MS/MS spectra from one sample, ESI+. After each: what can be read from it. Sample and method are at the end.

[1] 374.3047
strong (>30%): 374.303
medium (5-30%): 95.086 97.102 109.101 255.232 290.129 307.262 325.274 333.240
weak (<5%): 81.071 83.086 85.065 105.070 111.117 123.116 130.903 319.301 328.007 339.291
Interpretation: The ion is C22H41NNaO2+. This ion alone may not settle the call. RT 429 s.
Fragment ions: 81.071 C6H9+; 83.086 C6H11+; 85.065 C5H9O+; 95.086 C7H11+; 97.102 C7H13+; 105.070 C8H9+; 109.101 C8H13+; 111.117 C8H15+; 123.116 C9H15+; 255.232 C16H31O2+ loss of C6H10NNa; 319.301 C22H39O+ loss of H2NNaO; 374.303 precursor

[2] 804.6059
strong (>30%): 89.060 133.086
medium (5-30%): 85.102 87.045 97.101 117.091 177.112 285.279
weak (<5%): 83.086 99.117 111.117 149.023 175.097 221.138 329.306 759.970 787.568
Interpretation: C40H86NO14+; most likely C40H82O14 as [M+NH4]+. No structure assigned. RT 432 s.
Possible structures for C40H82O14 [M+NH4]+ (probability): CCCCCCCCCCCCCCOCCOCCOCCOCCOCCOCCOCCOCCOCCOCCOCCOCCOCCO 0.49; something else 0.51
Fragment ions: 85.102 C6H13+; 87.045 C4H7O2+; 89.060 C4H9O2+; 97.101 C7H13+; 117.091 C6H13O2+; 133.086 C6H13O3+; 177.112 C8H17O4+; 285.279 C18H37O2+

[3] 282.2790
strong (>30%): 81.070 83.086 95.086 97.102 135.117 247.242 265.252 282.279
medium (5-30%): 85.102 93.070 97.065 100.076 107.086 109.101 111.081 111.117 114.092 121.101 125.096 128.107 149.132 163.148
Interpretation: The ion is C18H36NO+. RT 432 s.
Fragment ions: 81.070 C6H9+; 83.086 C6H11+ loss of C12H25NO; 85.102 C6H13+ loss of C12H23NO; 93.070 C7H9+ loss of C11H27NO; 95.086 C7H11+ loss of C11H25NO; 97.065 C6H9O+ loss of C12H27N; 97.102 C7H13+ loss of C11H23NO; 100.076 C5H10NO+ loss of C13H26; 107.086 C8H11+ loss of C10H25NO; 109.101 C8H13+ loss of C10H23NO; 111.081 C7H11O+ loss of C11H25N; 111.117 C8H15+ loss of C10H21NO; 114.092 C6H12NO+ loss of C12H24; 121.101 C9H13+ loss of C9H23NO; 125.096 C8H13O+ loss of C10H23N; 128.107 C7H14NO+ loss of C11H22; 135.117 C10H15+ loss of C8H21NO; 149.132 C11H17+ loss of C7H19NO; 247.242 C18H31+ loss of H2O + NH3; 265.252 C18H33O+ loss of NH3; 282.279 precursor

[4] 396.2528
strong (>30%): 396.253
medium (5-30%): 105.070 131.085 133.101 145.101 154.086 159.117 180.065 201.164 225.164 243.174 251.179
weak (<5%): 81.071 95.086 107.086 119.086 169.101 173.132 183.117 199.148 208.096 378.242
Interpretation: The ion is C25H34NO3+. RT 433 s.
Fragment ions: 81.071 C6H9+; 95.086 C7H11+; 105.070 C8H9+; 107.086 C8H11+; 119.086 C9H11+; 131.085 C10H11+; 133.101 C10H13+; 145.101 C11H13+; 154.086 C8H12NO2+; 159.117 C12H15+; 169.101 C13H13+; 173.132 C13H17+; 180.065 C9H10NO3+; 183.117 C14H15+; 199.148 C15H19+ loss of C10H15NO3; 201.164 C15H21+ loss of C10H13NO3; 208.096 C11H14NO3+ loss of C14H20; 225.164 C17H21+ loss of C8H13NO3; 243.174 C17H23O+ loss of C8H11NO2; 251.179 C19H23+ loss of C6H11NO3; 378.242 C25H32NO2+ loss of H2O; 396.253 precursor

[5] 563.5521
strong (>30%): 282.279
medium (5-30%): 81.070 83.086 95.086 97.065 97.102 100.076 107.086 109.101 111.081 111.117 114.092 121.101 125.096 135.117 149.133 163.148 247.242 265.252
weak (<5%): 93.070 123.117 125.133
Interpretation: The ion is C36H71N2O2+. RT 434 s.
Fragment ions: 81.070 C6H9+; 83.086 C6H11+; 93.070 C7H9+; 95.086 C7H11+; 97.065 C6H9O+; 97.102 C7H13+; 100.076 C5H10NO+; 107.086 C8H11+; 109.101 C8H13+; 111.081 C7H11O+; 111.117 C8H15+; 114.092 C6H12NO+; 121.101 C9H13+; 123.117 C9H15+; 125.096 C8H13O+; 125.133 C9H17+; 135.117 C10H15+; 149.133 C11H17+; 163.148 C12H19+; 247.242 C18H31+; 265.252 C18H33O+; 282.279 C18H36NO+

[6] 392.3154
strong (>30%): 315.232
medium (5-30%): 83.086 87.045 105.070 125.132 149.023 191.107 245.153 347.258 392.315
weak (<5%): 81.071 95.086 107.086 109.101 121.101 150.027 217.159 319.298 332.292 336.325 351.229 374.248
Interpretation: The ion is C24H42NO3+. RT 434 s.
Fragment ions: 83.086 C6H11+; 87.045 C4H7O2+; 105.070 C8H9+; 125.132 C9H17+; 149.023 C8H5O3+; 191.107 C12H15O2+; 315.232 C21H31O2+ loss of C3H11NO; 347.258 C22H35O3+ loss of C2H7N; 392.315 precursor

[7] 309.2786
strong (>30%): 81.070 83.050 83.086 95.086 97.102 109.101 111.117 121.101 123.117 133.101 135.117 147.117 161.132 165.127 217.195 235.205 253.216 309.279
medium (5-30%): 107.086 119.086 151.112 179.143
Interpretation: The ion is C20H37O2+. RT 434 s.
Fragment ions: 81.070 C6H9+; 83.050 C5H7O+; 83.086 C6H11+; 95.086 C7H11+; 97.102 C7H13+; 107.086 C8H11+; 109.101 C8H13+; 111.117 C8H15+ loss of C12H22O2; 119.086 C9H11+ loss of C11H26O2; 121.101 C9H13+ loss of C11H24O2; 123.117 C9H15+ loss of C11H22O2; 133.101 C10H13+ loss of C10H24O2; 135.117 C10H15+ loss of C10H22O2; 147.117 C11H15+ loss of C9H22O2; 151.112 C10H15O+ loss of C10H22O; 161.132 C12H17+ loss of C8H20O2; 165.127 C11H17O+ loss of C9H20O; 179.143 C12H19O+ loss of C8H18O; 235.205 C16H27O+ loss of C4H10O; 253.216 C16H29O2+ loss of C4H8; 309.279 precursor

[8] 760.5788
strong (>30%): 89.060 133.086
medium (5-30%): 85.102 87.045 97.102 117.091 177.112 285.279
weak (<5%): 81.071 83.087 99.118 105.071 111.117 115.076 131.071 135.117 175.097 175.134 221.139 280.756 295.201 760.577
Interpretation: C38H82NO13+; most likely C38H78O13 as [M+NH4]+. No structure assigned. RT 434 s.
Possible structures for C38H78O13 [M+NH4]+ (probability): CCCCCCCCCCCCCCOCCOCCOCCOCCOCCOCCOCCOCCOCCOCCOCCOCCO 0.30; something else 0.70
Fragment ions: 85.102 C6H13+; 87.045 C4H7O2+; 89.060 C4H9O2+; 97.102 C7H13+; 117.091 C6H13O2+; 133.086 C6H13O3+; 177.112 C8H17O4+; 285.279 C18H37O2+; 760.577 precursor

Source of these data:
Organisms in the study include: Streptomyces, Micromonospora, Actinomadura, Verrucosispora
Mass spectrometer: Q Exactive
Study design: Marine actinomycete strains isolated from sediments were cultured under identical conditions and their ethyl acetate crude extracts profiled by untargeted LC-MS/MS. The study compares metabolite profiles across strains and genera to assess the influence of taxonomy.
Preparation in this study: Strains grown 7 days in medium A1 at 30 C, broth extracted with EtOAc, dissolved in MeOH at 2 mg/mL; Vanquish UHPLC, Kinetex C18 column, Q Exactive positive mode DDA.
This injection: time: 7 days; method: Q Exactive, C18, positive mode; extract: ethyl acetate; strain: PTE-024; material: bacterial culture crude extract; medium: medium A1
Dataset: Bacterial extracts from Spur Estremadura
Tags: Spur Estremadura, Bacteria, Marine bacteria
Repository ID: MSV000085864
